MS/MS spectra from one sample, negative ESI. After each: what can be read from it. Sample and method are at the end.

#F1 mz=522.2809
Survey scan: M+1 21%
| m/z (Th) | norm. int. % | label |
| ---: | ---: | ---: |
| 152.9957 | 100.00 | C3H6O5P- |
| 435.2577 | 47.92 |  |
| 103.0399 | 7.28 | C4H7O3- |
| 171.0019 | 7.28 |  |
| 436.2462 | 7.28 | C20H39NO7P- |
| 522.2881 | 7.28 |  |
| 78.9565 | 4.86 |  |
| 103.0470 | 4.86 |  |
| 164.0710 | 4.86 | C9H10NO2- |
| 186.1210 | 4.86 |  |
Interpretation: [M-H]- of LPS 18:1, C24H46NO9P. RT 229 s.

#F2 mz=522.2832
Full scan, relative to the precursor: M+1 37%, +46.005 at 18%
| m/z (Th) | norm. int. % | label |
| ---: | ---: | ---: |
| 152.9940 | 100.00 | C3H6O5P- |
| 435.2401 | 37.16 |  |
| 171.0037 | 5.99 |  |
| 78.9590 | 3.59 | O3P- |
| 436.2520 | 3.59 |  |
| 489.1796 | 2.40 |  |
| 506.1815 | 2.40 |  |
Interpretation: Level 3: C24H46NO9P | [M-H]- | LPS 18:1 or isomer. Class: lysophosphatidylserine. RT 230 s.

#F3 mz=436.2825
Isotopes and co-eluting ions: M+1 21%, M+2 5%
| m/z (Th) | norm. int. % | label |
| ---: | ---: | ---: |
| 196.0358 | 100.00 | C5H11NO5P- |
| 436.2785 | 99.61 | precursor |
| 78.9577 | 44.48 | O3P- |
| 140.0119 | 27.47 | C2H7NO4P- |
| 239.2338 | 24.05 |  |
| 347.2419 | 11.98 |  |
| 375.2220 | 11.98 |  |
| 329.2290 | 7.98 |  |
| 43.0000 | 3.99 |  |
| 140.9779 | 3.99 |  |
Interpretation: C21H43NO6P-; most likely C21H44NO6P as [M-H]-. No structure assigned. Likely class: Glycerophospholipids. RT 184 s.

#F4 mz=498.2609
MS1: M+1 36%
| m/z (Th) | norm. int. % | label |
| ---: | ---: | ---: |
| 301.2146 | 100.00 | C20H29O2- |
| 436.2721 | 83.59 |  |
| 257.2246 | 31.03 | C19H29- |
| 269.2542 | 24.82 |  |
| 196.0356 | 12.41 | C5H11NO5P- |
| 214.0430 | 12.41 |  |
| 438.3025 | 12.41 |  |
| 494.3329 | 12.41 |  |
| 494.3578 | 12.41 |  |
| 125.9472 | 6.20 |  |
Interpretation: [M-H]- of LPE 20:5, C25H42NO7P (rule-based lipid annotation). RT 188 s.

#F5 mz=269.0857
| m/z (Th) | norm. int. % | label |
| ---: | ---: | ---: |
| 89.0234 | 100.00 | C3H5O3- |
| 71.0126 | 7.17 | C3H3O2- |
| 59.0180 | 6.72 |  |
| 43.0221 | 5.28 |  |
| 130.0903 | 2.63 |  |
Interpretation: The ion is C9H17O9-. RT 257 s.

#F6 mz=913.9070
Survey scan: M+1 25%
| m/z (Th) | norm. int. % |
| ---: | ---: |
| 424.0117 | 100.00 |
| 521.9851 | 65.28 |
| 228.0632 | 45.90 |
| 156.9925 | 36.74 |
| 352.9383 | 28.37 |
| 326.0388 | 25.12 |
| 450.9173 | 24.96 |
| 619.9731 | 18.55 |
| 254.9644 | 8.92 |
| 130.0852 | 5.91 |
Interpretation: Unassigned. RT 253 s.

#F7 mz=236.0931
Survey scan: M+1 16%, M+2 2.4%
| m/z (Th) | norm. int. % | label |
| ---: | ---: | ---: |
| 88.0423 | 100.00 |  |
| 91.0553 | 97.31 | C7H7- (piece *Cc1ccccc1) |
| 44.0129 | 26.76 | CH2NO- |
| 103.0541 | 26.76 |  |
| 164.0672 | 20.07 |  |
| 43.0193 | 13.38 | C2H3O- |
| 73.0301 | 13.38 | C3H5O2- |
| 40.9994 | 6.69 |  |
| 42.0024 | 6.69 |  |
| 96.0164 | 6.69 |  |
Interpretation: C12H15NO4, seen as [M-H]-. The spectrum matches N-lactoyl-phenylalanine, CC(O)C(=O)NC(Cc1ccccc1)C(=O)O (MSI level 2). A positional isomer or stereoisomer could give the same spectrum. Compound class: Carboxylic acids and derivatives. RT 190 s.

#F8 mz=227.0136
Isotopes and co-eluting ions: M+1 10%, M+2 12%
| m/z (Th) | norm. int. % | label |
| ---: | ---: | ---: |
| 126.0008 | 100.00 | C5H4NOS- |
| 57.9755 | 95.26 | CNS- |
| 56.9795 | 30.44 | C2HS- |
| 41.9960 | 12.22 |  |
| 108.0165 | 12.22 |  |
| 68.0148 | 8.15 | C3H2NO- |
| 84.0013 | 8.15 |  |
| 95.0249 | 8.15 | C4H3N2O- |
| 102.0012 | 8.15 | C3H4NOS- |
| 41.0039 | 4.07 | C2HO- |
Interpretation: C8H7N2O4S-; most likely C8H8N2O4S as [M-H]-. No structure assigned. Likely class: Carboxylic acids and derivatives. RT 197 s.

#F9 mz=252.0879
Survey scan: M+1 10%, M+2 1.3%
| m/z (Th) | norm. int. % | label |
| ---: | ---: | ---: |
| 88.0411 | 100.00 | C3H6NO2- |
| 119.0506 | 42.68 | C8H7O- |
| 136.0745 | 34.25 |  |
| 134.0594 | 18.40 | C8H8NO- |
| 43.0193 | 17.59 |  |
| 107.0505 | 17.18 | C7H7O- |
| 180.0635 | 15.00 |  |
| 102.0595 | 9.06 |  |
| 163.0430 | 8.20 |  |
| 44.0148 | 7.74 |  |
Interpretation: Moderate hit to N-Lactoyl-tyrosine (N-Lac-Tyr), CC(O)C(O)=NC(Cc1ccc(O)cc1)C(=O)O; C12H15NO5 as [M-H]-. The formula is firmer than the structure. (Organic acids and derivatives > Carboxylic acids and derivatives). RT 226 s.

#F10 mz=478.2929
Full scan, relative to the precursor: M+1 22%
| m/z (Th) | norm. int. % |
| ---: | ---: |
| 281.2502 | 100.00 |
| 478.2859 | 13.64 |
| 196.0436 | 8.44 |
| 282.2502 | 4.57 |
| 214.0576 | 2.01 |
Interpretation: C23H46NO7P, seen as [M-H]-: LPE 18:1. (lysophosphatidylethanolamine). RT 194 s.

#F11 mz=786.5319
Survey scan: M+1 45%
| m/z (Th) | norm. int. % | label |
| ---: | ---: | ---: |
| 786.5276 | 100.00 | precursor |
| 699.4942 | 65.72 | C39H72O8P- |
| 417.2375 | 22.01 |  |
| 700.4905 | 9.49 | C38H71NO8P- |
| 281.2454 | 9.05 | C18H33O2- |
| 782.4974 | 6.27 |  |
| 758.4993 | 4.68 | C40H73NO10P- |
| 695.4678 | 3.88 |  |
| 78.9577 | 3.12 | O3P- |
| 435.2428 | 3.12 |  |
Interpretation: The ion is C42H77NO10P-. Likely class: Glycerophospholipids. RT 199 s.

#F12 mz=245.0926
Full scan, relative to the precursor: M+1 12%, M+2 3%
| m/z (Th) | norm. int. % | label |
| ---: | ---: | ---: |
| 74.0231 | 100.00 | C2H4NO2- glycinate |
| 116.0526 | 58.25 |  |
| 58.0302 | 42.48 | C2H4NO- |
| 98.0261 | 34.01 |  |
| 203.0822 | 30.44 | C11H11N2O2- |
| 130.0663 | 12.42 | C9H8N- (piece *Cc1c[nH]c2ccccc12) |
| 72.0453 | 12.07 | C3H6NO- |
| 126.0025 | 11.49 |  |
| 142.0712 | 11.18 |  |
| 41.9979 | 9.90 | CNO- cyanate |
Interpretation: Putatively N-Acetyltryptophan (C13H14N2O3, [M-H]-): CC(=O)NC(Cc1c[nH]c2ccccc12)C(=O)O A positional isomer or stereoisomer could give the same spectrum. Belongs to Carboxylic acids and derivatives. RT 206 s.

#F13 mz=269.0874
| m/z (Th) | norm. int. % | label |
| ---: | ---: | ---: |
| 89.0247 | 100.00 | C3H5O3- |
| 59.0136 | 10.77 | C2H3O2- |
| 71.0149 | 5.59 | C3H3O2- |
| 43.0175 | 2.97 |  |
| 130.0886 | 2.15 |  |
Interpretation: The ion is C9H17O9-. RT 258 s.

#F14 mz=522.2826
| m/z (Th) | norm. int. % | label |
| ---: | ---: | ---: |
| 435.2520 | 100.00 | C21H40O7P- |
| 152.9940 | 98.83 | C3H6O5P- |
| 78.9590 | 15.03 | O3P- |
| 89.0288 | 8.56 |  |
| 171.0056 | 5.90 | C3H8O6P- |
| 436.2434 | 5.46 | C20H39NO7P- |
Interpretation: [M-H]- of LPS 18:1, C24H46NO9P. RT 236 s.

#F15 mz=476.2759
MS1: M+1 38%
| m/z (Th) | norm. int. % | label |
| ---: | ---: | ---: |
| 279.2342 | 100.00 | C18H31O2- |
| 94.9222 | 14.94 |  |
| 196.0356 | 14.94 | C5H11NO5P- |
| 116.0495 | 7.47 | C8H6N- |
| 168.0417 | 7.47 | C4H11NO4P- |
| 179.0298 | 7.47 |  |
| 214.0431 | 7.47 |  |
| 280.2353 | 7.47 |  |
Interpretation: Level 3: LPE 18:2 | C23H44NO7P | [M-H]-. Double-bond position and branching are not determined. RT 195 s.

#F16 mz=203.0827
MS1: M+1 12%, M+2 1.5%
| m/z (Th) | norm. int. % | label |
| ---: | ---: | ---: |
| 116.0510 | 100.00 | C8H6N- (piece *c1c[nH]c2ccccc12) |
| 74.0242 | 52.15 | C2H4NO2- glycinate |
| 142.0677 | 29.10 |  |
| 72.0119 | 2.69 |  |
| 130.0694 | 2.69 |  |
Interpretation: Neutral formula C11H12N2O2 ([M-H]-); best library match Tryptophan, SMILES NC(Cc1c[nH]c2ccccc12)C(=O)O. Class: Indoles and derivatives. RT 251 s.

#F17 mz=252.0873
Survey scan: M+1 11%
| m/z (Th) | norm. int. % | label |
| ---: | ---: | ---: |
| 88.0397 | 100.00 | C3H6NO2- |
| 119.0506 | 37.35 | C8H7O- |
| 136.0762 | 24.84 | C8H10NO- |
| 107.0490 | 18.32 | C7H7O- (piece *Cc1ccc(O)cc1) |
| 43.0202 | 13.10 |  |
| 180.0673 | 12.95 | C9H10NO3- |
| 102.0566 | 9.40 | C4H8NO2- |
| 134.0643 | 8.52 |  |
| 163.0412 | 8.15 |  |
| 78.9876 | 7.48 |  |
Interpretation: Neutral formula C12H15NO5 ([M-H]-); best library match N-Lactoyl-tyrosine (N-Lac-Tyr), SMILES CC(O)C(O)=NC(Cc1ccc(O)cc1)C(=O)O. Belongs to Organic acids and derivatives > Carboxylic acids and derivatives. RT 231 s.

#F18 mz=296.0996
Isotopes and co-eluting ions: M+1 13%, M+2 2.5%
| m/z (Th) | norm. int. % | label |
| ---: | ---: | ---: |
| 150.0415 | 100.00 | C5H4N5O- |
| 164.0584 | 35.21 |  |
| 133.0137 | 23.47 |  |
| 296.1009 | 22.61 | precursor |
| 191.0491 | 8.60 |  |
| 108.0224 | 6.71 |  |
| 149.0312 | 5.37 |  |
| 107.0345 | 4.03 |  |
| 163.0503 | 4.03 | C8H7N2O2- |
| 125.0500 | 2.69 |  |
Interpretation: The ion is C11H14N5O5-. Likely class: Purine nucleosides. RT 194 s.

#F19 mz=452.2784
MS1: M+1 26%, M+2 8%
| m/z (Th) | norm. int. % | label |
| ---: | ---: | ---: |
| 255.2296 | 100.00 | C16H31O2- |
| 227.2007 | 72.41 | C14H27O2- |
| 253.2199 | 29.39 |  |
| 196.0356 | 12.04 | C5H11NO5P- |
| 254.2159 | 9.03 |  |
| 78.9589 | 6.02 | O3P- |
| 168.0398 | 6.02 |  |
| 224.0622 | 6.02 |  |
| 242.0782 | 6.02 | C7H17NO6P- |
| 75.0079 | 3.01 |  |
Interpretation: LPE 16:0, C21H44NO7P, [M-H]-; lysophosphatidylethanolamine by its class-specific fragments. RT 191 s.

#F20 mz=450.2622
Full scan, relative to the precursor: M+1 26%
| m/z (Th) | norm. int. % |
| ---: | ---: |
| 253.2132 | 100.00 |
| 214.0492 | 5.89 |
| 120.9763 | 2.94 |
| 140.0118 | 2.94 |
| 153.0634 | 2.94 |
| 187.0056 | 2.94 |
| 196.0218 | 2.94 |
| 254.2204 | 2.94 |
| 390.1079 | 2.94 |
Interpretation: Lipid: LPE 16:1 (C21H42NO7P, [M-H]-). Double-bond position and branching are not determined. RT 191 s.

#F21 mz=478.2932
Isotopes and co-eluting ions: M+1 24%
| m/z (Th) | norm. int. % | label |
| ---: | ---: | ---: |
| 281.2479 | 100.00 | C18H33O2- |
| 253.2202 | 67.87 |  |
| 478.2982 | 13.12 |  |
| 344.0939 | 11.42 |  |
| 464.3152 | 5.94 |  |
| 196.0417 | 4.75 |  |
| 224.0624 | 4.75 |  |
| 282.2574 | 4.75 |  |
| 343.0963 | 4.75 |  |
| 279.2320 | 3.56 |  |
Interpretation: [M-H]- of LPE 18:1, C23H46NO7P (rule-based lipid annotation). The chain is known only by its carbons and double bonds. RT 185 s.

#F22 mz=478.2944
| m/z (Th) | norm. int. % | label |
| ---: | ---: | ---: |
| 253.2176 | 100.00 | C16H29O2- |
| 281.2452 | 69.09 | C18H33O2- |
| 478.2977 | 12.78 | precursor |
| 255.2273 | 12.44 |  |
| 224.0642 | 6.67 |  |
| 196.0395 | 5.32 |  |
| 242.0847 | 3.55 |  |
| 254.2203 | 3.55 |  |
| 282.2594 | 3.55 |  |
| 78.9601 | 2.66 |  |
Interpretation: [M-H]- of LPE 18:1, C23H46NO7P (rule-based lipid annotation). Double-bond position and branching are not determined. RT 190 s.

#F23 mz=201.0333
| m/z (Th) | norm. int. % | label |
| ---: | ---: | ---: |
| 89.0286 | 100.00 |  |
| 59.0136 | 59.33 | C2H3O2- |
| 43.0193 | 23.73 | C2H3O- |
| 45.0000 | 11.87 |  |
| 88.0410 | 11.87 | C3H6NO2- |
| 115.0209 | 11.87 | C5H7OS- |
Interpretation: Level 4: C7H10N2O3S | [M-H]-. RT 260 s.

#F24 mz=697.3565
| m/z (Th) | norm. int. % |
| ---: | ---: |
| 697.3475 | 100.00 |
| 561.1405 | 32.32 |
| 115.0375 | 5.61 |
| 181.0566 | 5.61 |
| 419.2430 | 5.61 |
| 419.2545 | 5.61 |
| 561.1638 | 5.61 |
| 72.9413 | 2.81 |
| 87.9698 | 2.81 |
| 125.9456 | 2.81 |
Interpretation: No confident match or formula. RT 222 s.

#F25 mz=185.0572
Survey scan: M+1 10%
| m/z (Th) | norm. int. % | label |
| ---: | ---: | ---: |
| 74.0254 | 100.00 | C2H4NO2- |
| 71.0315 | 50.00 |  |
| 84.0502 | 50.00 |  |
| 41.9997 | 25.00 | CNO- |
| 57.0368 | 25.00 |  |
| 100.0059 | 25.00 |  |
Interpretation: C7H9N2O4-; most likely C7H10N2O4 as [M-H]-. No structure assigned. Likely class: Carboxylic acids and derivatives. RT 225 s.

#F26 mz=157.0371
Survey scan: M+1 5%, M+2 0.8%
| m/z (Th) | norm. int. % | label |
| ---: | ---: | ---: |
| 41.9988 | 100.00 | CNO- cyanate |
| 97.0049 | 25.22 | C3HN2O2- |
| 114.0301 | 11.59 | C3H4N3O2- |
| 59.0245 | 7.30 |  |
| 71.0245 | 6.54 | C2H3N2O- |
Interpretation: Putatively Allantoin (C4H6N4O3, [M-H]-): C1(NC(N)=O)NC(=O)NC1=O No standard was run, so an isomer is possible. Class: Organoheterocyclic compounds > Azoles. RT 178 s.

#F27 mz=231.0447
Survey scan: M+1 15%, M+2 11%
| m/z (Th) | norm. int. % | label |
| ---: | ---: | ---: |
| 74.0254 | 100.00 | C2H4NO2- |
| 100.0031 | 52.98 | C3H2NO3- |
| 99.0569 | 18.29 | C4H7N2O- |
| 41.9997 | 12.15 | CNO- |
| 109.0383 | 9.39 |  |
| 52.0193 | 8.53 | C3H2N- |
| 57.0347 | 6.82 | C3H5O- |
| 84.0464 | 6.82 | C4H6NO- |
| 153.0669 | 6.82 | C7H9N2O2- |
| 71.0256 | 5.12 | C2H3N2O- |
Interpretation: C8H11N2O4S-; most likely C8H12N2O4S as [M-H]-. No structure assigned. Likely class: Carboxylic acids and derivatives. RT 226 s.

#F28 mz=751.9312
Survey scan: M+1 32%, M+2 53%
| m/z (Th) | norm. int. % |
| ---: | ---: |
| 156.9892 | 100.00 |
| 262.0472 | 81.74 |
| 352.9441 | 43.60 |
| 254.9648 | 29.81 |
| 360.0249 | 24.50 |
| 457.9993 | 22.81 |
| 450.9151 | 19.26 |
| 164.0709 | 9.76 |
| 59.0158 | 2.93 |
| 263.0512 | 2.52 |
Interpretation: Unassigned. RT 247 s.

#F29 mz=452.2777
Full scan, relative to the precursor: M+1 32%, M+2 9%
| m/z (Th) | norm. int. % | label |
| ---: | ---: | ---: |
| 452.2736 | 100.00 | precursor |
| 255.2340 | 80.22 | C16H31O2- |
| 227.2006 | 60.94 | C14H27O2- |
| 253.2154 | 16.20 | C16H29O2- |
| 378.2352 | 16.20 |  |
| 450.2886 | 16.20 |  |
| 78.9614 | 12.15 |  |
| 196.0375 | 12.15 | C5H11NO5P- |
| 134.0479 | 8.10 |  |
| 152.9973 | 8.10 |  |
Interpretation: Fragments are those of a lysophosphatidylethanolamine. Mass fits LPE 16:0, C21H44NO7P, as [M-H]-. Branching and the place of the chain on the backbone are not determined. RT 187 s.

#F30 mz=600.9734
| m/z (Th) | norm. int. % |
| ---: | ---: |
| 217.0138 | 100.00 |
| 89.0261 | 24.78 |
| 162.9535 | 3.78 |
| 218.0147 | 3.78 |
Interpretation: Unknown. RT 238 s.

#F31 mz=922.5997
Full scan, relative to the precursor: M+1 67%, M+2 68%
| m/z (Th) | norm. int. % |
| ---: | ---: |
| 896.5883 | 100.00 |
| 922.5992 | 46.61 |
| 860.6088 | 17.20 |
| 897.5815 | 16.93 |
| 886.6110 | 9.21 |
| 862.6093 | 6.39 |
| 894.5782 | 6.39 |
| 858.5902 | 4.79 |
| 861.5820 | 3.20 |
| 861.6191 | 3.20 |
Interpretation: No confident match or formula. RT 181 s.

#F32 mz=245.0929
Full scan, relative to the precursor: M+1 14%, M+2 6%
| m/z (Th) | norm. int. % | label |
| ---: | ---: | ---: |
| 74.0254 | 100.00 | C2H4NO2- glycinate |
| 116.0495 | 57.81 | C8H6N- (piece *c1c[nH]c2ccccc12) |
| 98.0261 | 28.10 |  |
| 203.0841 | 28.10 |  |
| 159.0914 | 16.87 | C10H11N2- |
| 41.9979 | 11.24 |  |
| 58.0258 | 11.24 |  |
| 72.0453 | 11.24 | C3H6NO- |
| 94.9223 | 11.24 |  |
| 130.0662 | 11.24 | C9H8N- (piece *Cc1c[nH]c2ccccc12) |
Interpretation: [M-H]- of N-Acetyltryptophan (C13H14N2O3); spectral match. CC(=O)NC(Cc1c[nH]c2ccccc12)C(=O)O. Compound class: Carboxylic acids and derivatives. RT 203 s.

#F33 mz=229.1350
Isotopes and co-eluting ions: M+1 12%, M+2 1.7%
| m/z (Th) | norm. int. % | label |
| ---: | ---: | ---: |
| 91.0540 | 100.00 | C7H7- |
| 82.0183 | 52.00 |  |
| 41.9969 | 26.10 | CNO- |
| 117.0355 | 13.05 | C8H5O- |
| 46.9955 | 6.52 |  |
| 94.9195 | 6.52 |  |
| 158.0562 | 6.52 |  |
Interpretation: Formula only (level 4): ion C14H17N2O-; adduct uncertain. RT 189 s.

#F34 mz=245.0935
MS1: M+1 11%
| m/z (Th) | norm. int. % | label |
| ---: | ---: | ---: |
| 74.0266 | 100.00 |  |
| 116.0510 | 68.31 | C8H6N- (piece *c1c[nH]c2ccccc12) |
| 98.0275 | 48.24 |  |
| 58.0290 | 38.50 | C2H4NO- |
| 142.0677 | 28.08 |  |
| 41.9988 | 26.93 | CNO- cyanate |
| 203.0880 | 19.41 |  |
| 130.0662 | 12.51 | C9H8N- (piece *Cc1c[nH]c2ccccc12) |
| 72.0489 | 9.46 |  |
| 159.0984 | 9.09 |  |
Interpretation: Putatively N-Acetyltryptophan (C13H14N2O3, [M-H]-): CC(=O)NC(Cc1c[nH]c2ccccc12)C(=O)O. Class: Organic acids and derivatives / Carboxylic acids and derivatives. RT 207 s.

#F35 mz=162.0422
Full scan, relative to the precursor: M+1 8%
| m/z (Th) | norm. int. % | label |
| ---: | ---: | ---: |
| 119.0354 | 100.00 | C5H3N4- |
| 92.0233 | 29.61 |  |
| 41.0166 | 17.21 |  |
| 41.9988 | 16.22 | CNO- |
| 67.0299 | 12.21 | C3H3N2- |
| 144.0290 | 10.41 |  |
| 65.0160 | 6.65 |  |
| 50.0062 | 5.33 |  |
| 94.0386 | 4.27 |  |
| 120.0185 | 4.27 |  |
Interpretation: Ion formula probably C6H4N5O-. Possibly formed in the source. RT 179 s.

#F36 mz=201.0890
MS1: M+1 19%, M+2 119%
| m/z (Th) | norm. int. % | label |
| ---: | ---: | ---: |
| 88.0397 | 100.00 | C3H6NO2- |
| 59.0136 | 69.78 | C2H3O2- |
| 115.0857 | 69.78 | C5H11N2O- |
| 89.0207 | 27.91 |  |
| 41.9969 | 13.95 | CNO- |
| 43.0202 | 13.95 | C2H3O- |
| 58.0290 | 13.95 | C2H4NO- |
| 98.0636 | 13.95 |  |
| 130.0806 | 13.95 |  |
Interpretation: C8H13N2O4-; most likely C8H14N2O4 as [M-H]-. No structure assigned. Likely class: Carboxylic acids and derivatives. RT 265 s.
Possible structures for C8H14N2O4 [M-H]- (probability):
  2-[[(2S)-2-acetamidopropanoyl]amino]propanoic acid, CC(=O)NC(C)C(=O)NC(C)C(=O)O (0.41)
  2-[acetyl-[(2S)-2-aminopropanoyl]amino]propanoic acid, CC(=O)N(C(=O)C(C)N)C(C)C(=O)O (0.21)
  other (0.38)

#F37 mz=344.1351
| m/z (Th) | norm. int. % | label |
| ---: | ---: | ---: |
| 164.0726 | 100.00 | C9H10NO2- |
| 89.0233 | 48.85 | C3H5O3- |
| 59.0147 | 27.42 | C2H3O2- |
| 147.0427 | 24.62 |  |
| 71.0149 | 23.23 | C3H3O2- |
| 101.0215 | 4.65 |  |
| 113.0253 | 4.55 | C5H5O3- |
| 103.0569 | 4.30 |  |
| 72.0130 | 2.91 |  |
Interpretation: The ion is C15H22NO8-. RT 260 s.
Possible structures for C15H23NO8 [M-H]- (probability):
  NC(Cc1ccccc1)C(=O)OC(O)C(O)C(O)C(O)C(O)CO (0.34)
  O=C(O)C(Cc1ccccc1)NC(O)C(O)C(O)C(O)C(O)CO (0.08)
  other (0.58)

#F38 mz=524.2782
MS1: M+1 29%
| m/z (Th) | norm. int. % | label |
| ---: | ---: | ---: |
| 327.2329 | 100.00 | C22H31O2- |
| 283.2400 | 50.54 | C21H31- |
| 524.2806 | 40.26 | precursor |
| 196.0376 | 27.78 | C5H11NO5P- |
| 214.0554 | 21.00 |  |
| 255.2318 | 17.55 | C16H31O2- |
| 227.2007 | 8.03 | C14H27O2- |
| 229.2002 | 8.03 |  |
| 78.9601 | 6.03 | O3P- |
| 328.2326 | 6.03 |  |
Interpretation: Level 3: LPE 22:6 | C27H44NO7P | [M-H]-. RT 191 s.

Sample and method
Source: Homo sapiens
Instrument: ABI Sciex 6600 TripleTOF
This injection: genotype: circLARP2 knockout; material: Cultured cells; strain: PLC/PRF/5 (PLC) hepatocellular carcinoma cell line; chromatography: HILIC; ACQUITY UPLC BEH Amide (100 x 2.1mm,1.7um)
Study: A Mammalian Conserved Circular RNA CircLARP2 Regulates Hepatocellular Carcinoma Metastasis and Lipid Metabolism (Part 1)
